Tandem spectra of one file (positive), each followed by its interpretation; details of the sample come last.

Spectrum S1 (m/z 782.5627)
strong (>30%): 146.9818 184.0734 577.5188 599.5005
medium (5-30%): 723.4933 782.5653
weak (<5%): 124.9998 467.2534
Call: Ion formula C42H82NNaO8P+; adduct and structure open. Likely class: Glycerophospholipids. (p = 0.97). RT 20.4 min.
Fragment ions: 782.5653: precursor; 723.4933: C39H73NaO8P+; 467.2534: C23H41NaO6P+; 146.9818: C2H5NaO4P+

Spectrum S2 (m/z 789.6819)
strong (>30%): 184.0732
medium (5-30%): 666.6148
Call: [M+H]+ of SM 40:0;O2, C45H93N2O6P (rule-based lipid annotation). RT 23.4 min.
Fragment ions: 184.0732: C5H15NO4P+

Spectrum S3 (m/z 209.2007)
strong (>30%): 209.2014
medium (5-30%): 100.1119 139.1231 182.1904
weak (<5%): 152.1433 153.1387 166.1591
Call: Ion C13H25N2+, likely [M+H]+ of C13H24N2; structure open. (p = 0.82). RT 29.2 min.
Fragment ions: 209.2014: precursor; 182.1904: C12H24N+; 166.1591: C11H20N+; 153.1387: C9H17N2+; 152.1433: C10H18N+; 139.1231: C8H15N2+; 100.1119: C6H14N+

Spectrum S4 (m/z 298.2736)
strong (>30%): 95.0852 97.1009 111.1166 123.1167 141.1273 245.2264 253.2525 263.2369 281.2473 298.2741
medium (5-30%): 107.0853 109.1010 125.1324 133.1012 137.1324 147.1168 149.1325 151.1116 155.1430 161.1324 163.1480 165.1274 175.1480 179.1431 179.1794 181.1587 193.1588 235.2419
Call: Ion formula C18H36NO2+; adduct and structure open. (p = 0.98). RT 6.5 min.
Fragment ions: 298.2741: precursor; 281.2473: C18H33O2+; 263.2369: C18H31O+; 253.2525: C17H33O+; 245.2264: C18H29+; 235.2419: C17H31+; 181.1587: C12H21O+; 179.1794: C13H23+; 163.1480: C12H19+; 161.1324: C12H17+; 155.1430: C10H19O+; 151.1116: C10H15O+; 149.1325: C11H17+; 147.1168: C11H15+; 141.1273: C9H17O+; 137.1324: C10H17+; 133.1012: C10H13+; 125.1324: C9H17+; 123.1167: C9H15+; 111.1166: C8H15+; 109.1010: C8H13+; 107.0853: C8H11+; 97.1009: C7H13+; 95.0852: C7H11+

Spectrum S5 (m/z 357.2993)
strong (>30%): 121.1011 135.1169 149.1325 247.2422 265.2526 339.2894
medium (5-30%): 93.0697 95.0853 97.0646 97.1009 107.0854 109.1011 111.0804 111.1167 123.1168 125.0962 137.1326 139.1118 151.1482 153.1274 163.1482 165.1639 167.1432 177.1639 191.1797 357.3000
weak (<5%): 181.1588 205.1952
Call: C21H40O4, seen as [M+H]+: MG 18:1. RT 9.8 min.
Fragment ions: 357.3000: precursor; 339.2894: C21H39O3+; 265.2526: C18H33O+; 247.2422: C18H31+; 191.1797: C14H23+; 181.1588: C12H21O+; 177.1639: C13H21+; 167.1432: C11H19O+; 165.1639: C12H21+; 163.1482: C12H19+; 153.1274: C10H17O+; 151.1482: C11H19+; 149.1325: C11H17+; 139.1118: C9H15O+; 137.1326: C10H17+; 135.1169: C10H15+; 125.0962: C8H13O+; 123.1168: C9H15+; 121.1011: C9H13+; 111.1167: C8H15+; 111.0804: C7H11O+; 109.1011: C8H13+; 107.0854: C8H11+; 97.1009: C7H13+; 97.0646: C6H9O+; 95.0853: C7H11+; 93.0697: C7H9+

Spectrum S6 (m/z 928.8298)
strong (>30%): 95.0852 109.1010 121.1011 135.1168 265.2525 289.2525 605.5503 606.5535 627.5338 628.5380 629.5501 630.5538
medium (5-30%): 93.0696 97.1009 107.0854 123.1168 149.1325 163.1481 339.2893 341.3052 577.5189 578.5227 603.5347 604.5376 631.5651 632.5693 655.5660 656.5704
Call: [M+NH4]+ of TG 56:4, C59H106O6 (rule-based lipid annotation). RT 28.2 min.
Fragment ions: 656.5704: C43H76O4+•; 655.5660: C43H75O4+; 631.5651: C41H75O4+; 629.5501: C41H73O4+; 627.5338: C41H71O4+; 605.5503: C39H73O4+; 603.5347: C39H71O4+; 577.5189: C37H69O4+; 341.3052: C21H41O3+; 339.2893: C21H39O3+; 289.2525: C20H33O+; 265.2525: C18H33O+; 163.1481: C12H19+; 149.1325: C11H17+; 135.1168: C10H15+; 123.1168: C9H15+; 121.1011: C9H13+; 109.1010: C8H13+; 107.0854: C8H11+; 97.1009: C7H13+; 95.0852: C7H11+; 93.0696: C7H9+

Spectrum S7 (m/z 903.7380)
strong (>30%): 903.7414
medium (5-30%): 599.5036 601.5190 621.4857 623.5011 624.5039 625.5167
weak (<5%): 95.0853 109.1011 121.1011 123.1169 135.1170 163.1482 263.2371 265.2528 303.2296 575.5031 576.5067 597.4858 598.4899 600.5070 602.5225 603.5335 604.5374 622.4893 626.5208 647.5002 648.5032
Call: Ion C57H100NaO6+, likely [M+Na]+ of C57H100O6; structure open. Likely class: Glycerolipids. (p = 0.98). RT 27.2 min.
Fragment ions: 903.7414: precursor; 647.5002: C41H68NaO4+; 303.2296: C18H32NaO2+; 265.2528: C18H33O+; 263.2371: C18H31O+; 135.1170: C10H15+; 123.1169: C9H15+; 121.1011: C9H13+; 109.1011: C8H13+; 95.0853: C7H11+

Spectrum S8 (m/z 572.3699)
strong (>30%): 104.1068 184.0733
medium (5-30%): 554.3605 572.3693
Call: LPC 22:4, C30H54NO7P, [M+H]+; lysophosphatidylcholine by its class-specific fragments. RT 7.6 min.
Fragment ions: 572.3693: precursor; 554.3605: C30H53NO6P+; 184.0733: C5H15NO4P+; 104.1068: C5H14NO+

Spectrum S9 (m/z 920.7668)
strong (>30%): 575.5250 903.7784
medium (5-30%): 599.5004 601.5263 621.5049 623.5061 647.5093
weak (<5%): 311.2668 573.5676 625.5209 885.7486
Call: Ion C59H102NO6+, likely [M+NH4]+ of C59H98O6; structure open. (p = 1.00). RT 26.8 min.
Fragment ions: 647.5093: C39H69NO6+•; 625.5209: C41H69O4+; 623.5061: C41H67O4+; 599.5004: C39H67O4+; 575.5250: C34H71O6+

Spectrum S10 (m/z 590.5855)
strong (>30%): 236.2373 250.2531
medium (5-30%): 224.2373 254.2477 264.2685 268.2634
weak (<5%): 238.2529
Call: Ion formula C39H76NO2+; adduct and structure open. Likely class: Sphingolipids. (p = 0.99). RT 23.9 min.
Fragment ions: 268.2634: C17H34NO+; 264.2685: C18H34N+; 254.2477: C16H32NO+; 250.2531: C17H32N+; 236.2373: C16H30N+; 224.2373: C15H30N+

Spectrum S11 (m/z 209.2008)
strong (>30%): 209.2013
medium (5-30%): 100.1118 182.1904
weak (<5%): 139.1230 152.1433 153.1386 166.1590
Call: Ion C13H25N2+, likely [M+H]+ of C13H24N2; structure open. (p = 0.82). RT 28.7 min.
Fragment ions: 209.2013: precursor; 182.1904: C12H24N+; 166.1590: C11H20N+; 153.1386: C9H17N2+; 152.1433: C10H18N+; 139.1230: C8H15N2+; 100.1118: C6H14N+

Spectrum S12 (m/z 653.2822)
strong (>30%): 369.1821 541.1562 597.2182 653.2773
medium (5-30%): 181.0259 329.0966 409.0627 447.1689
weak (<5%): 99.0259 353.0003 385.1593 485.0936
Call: C36H40F3N2O6+ fits the precursor and fragments; [M+H]+ of C36H39F3N2O6. Structure not assigned. RT 9.7 min.
Fragment ions: 653.2773: precursor; 597.2182: C32H32F3N2O6+; 541.1562: C28H24F3N2O6+; 447.1689: C27H22F3N2O+

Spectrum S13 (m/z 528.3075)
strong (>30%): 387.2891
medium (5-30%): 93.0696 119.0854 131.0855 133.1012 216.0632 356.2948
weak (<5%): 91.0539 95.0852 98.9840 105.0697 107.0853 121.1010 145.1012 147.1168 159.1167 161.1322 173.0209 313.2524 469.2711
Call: Level 3: LPE 22:5 | C27H46NO7P | [M+H]+. Double-bond position and branching are not determined. RT 7.0 min.
Fragment ions: 387.2891: C25H39O3+; 356.2948: C24H38NO+; 216.0632: C5H15NO6P+; 173.0209: C3H10O6P+; 145.1012: C11H13+; 133.1012: C10H13+; 131.0855: C10H11+; 121.1010: C9H13+; 119.0854: C9H11+; 98.9840: H4O4P+; 95.0852: C7H11+; 93.0696: C7H9+

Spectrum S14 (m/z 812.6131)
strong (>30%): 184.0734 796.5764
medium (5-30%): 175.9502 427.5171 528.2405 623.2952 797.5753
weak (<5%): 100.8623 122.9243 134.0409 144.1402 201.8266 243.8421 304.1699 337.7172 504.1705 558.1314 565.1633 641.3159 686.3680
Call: Fragments are those of a phosphatidylcholine. Mass fits PC 38:3, C46H86NO8P, as [M+H]+. Sum composition; the individual chains are not resolved. RT 21.1 min.
Fragment ions: 304.1699: C21H22NO+; 184.0734: C5H15NO4P+

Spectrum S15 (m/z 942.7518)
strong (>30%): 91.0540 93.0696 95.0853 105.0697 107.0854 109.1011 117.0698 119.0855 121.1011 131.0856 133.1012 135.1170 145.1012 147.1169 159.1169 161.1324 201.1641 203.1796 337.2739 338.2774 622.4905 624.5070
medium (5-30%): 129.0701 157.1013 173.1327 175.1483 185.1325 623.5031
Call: Ion C61H100NO6+, likely [M+NH4]+ of C61H96O6; structure open. Likely class: Glycerolipids. (p = 0.98). RT 26.0 min.
Fragment ions: 623.5031: C41H67O4+; 337.2739: C21H37O3+; 203.1796: C15H23+; 201.1641: C15H21+; 185.1325: C14H17+; 175.1483: C13H19+; 173.1327: C13H17+; 161.1324: C12H17+; 159.1169: C12H15+; 157.1013: C12H13+; 147.1169: C11H15+; 145.1012: C11H13+; 135.1170: C10H15+; 133.1012: C10H13+; 131.0856: C10H11+; 129.0701: C10H9+; 121.1011: C9H13+; 119.0855: C9H11+; 117.0698: C9H9+; 109.1011: C8H13+; 107.0854: C8H11+; 105.0697: C8H9+; 95.0853: C7H11+; 93.0696: C7H9+; 91.0540: C7H7+

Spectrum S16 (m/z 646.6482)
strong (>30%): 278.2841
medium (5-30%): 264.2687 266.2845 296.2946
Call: Ion formula C43H84NO2+; adduct and structure open. (p = 0.99). RT 25.4 min.
Fragment ions: 296.2946: C19H38NO+; 278.2841: C19H36N+; 266.2845: C18H36N+; 264.2687: C18H34N+

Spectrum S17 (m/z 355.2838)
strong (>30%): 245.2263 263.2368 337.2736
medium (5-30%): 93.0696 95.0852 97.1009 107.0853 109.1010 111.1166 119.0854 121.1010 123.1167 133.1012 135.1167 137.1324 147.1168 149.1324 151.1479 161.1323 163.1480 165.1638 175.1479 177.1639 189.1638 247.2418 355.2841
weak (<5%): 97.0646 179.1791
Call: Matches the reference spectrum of MG 18:2: C21H38O4, ion [M+H]+. The chain is known only by its carbons and double bonds. RT 8.5 min.
Fragment ions: 355.2841: precursor; 337.2736: C21H37O3+; 263.2368: C18H31O+; 247.2418: C18H31+; 245.2263: C18H29+; 189.1638: C14H21+; 179.1791: C13H23+; 177.1639: C13H21+; 175.1479: C13H19+; 165.1638: C12H21+; 163.1480: C12H19+; 161.1323: C12H17+; 151.1479: C11H19+; 149.1324: C11H17+; 147.1168: C11H15+; 137.1324: C10H17+; 135.1167: C10H15+; 133.1012: C10H13+; 123.1167: C9H15+; 121.1010: C9H13+; 119.0854: C9H11+; 111.1166: C8H15+; 109.1010: C8H13+; 107.0853: C8H11+; 97.1009: C7H13+; 97.0646: C6H9O+; 95.0852: C7H11+; 93.0696: C7H9+

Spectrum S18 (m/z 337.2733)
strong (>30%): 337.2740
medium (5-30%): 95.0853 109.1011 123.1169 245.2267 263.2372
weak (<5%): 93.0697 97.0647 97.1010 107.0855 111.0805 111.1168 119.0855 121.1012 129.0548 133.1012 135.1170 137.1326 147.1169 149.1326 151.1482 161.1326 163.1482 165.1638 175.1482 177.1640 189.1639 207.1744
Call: Ion formula C21H37O3+; adduct and structure open. (p = 1.00). RT 8.5 min.
Fragment ions: 337.2740: precursor; 263.2372: C18H31O+; 245.2267: C18H29+; 207.1744: C14H23O+; 189.1639: C14H21+; 177.1640: C13H21+; 175.1482: C13H19+; 165.1638: C12H21+; 163.1482: C12H19+; 161.1326: C12H17+; 151.1482: C11H19+; 149.1326: C11H17+; 147.1169: C11H15+; 137.1326: C10H17+; 135.1170: C10H15+; 133.1012: C10H13+; 129.0548: C6H9O3+; 123.1169: C9H15+; 121.1012: C9H13+; 119.0855: C9H11+; 111.1168: C8H15+; 111.0805: C7H11O+; 109.1011: C8H13+; 107.0855: C8H11+; 97.1010: C7H13+; 97.0647: C6H9O+; 95.0853: C7H11+; 93.0697: C7H9+

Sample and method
Sample origin: Homo sapiens
Study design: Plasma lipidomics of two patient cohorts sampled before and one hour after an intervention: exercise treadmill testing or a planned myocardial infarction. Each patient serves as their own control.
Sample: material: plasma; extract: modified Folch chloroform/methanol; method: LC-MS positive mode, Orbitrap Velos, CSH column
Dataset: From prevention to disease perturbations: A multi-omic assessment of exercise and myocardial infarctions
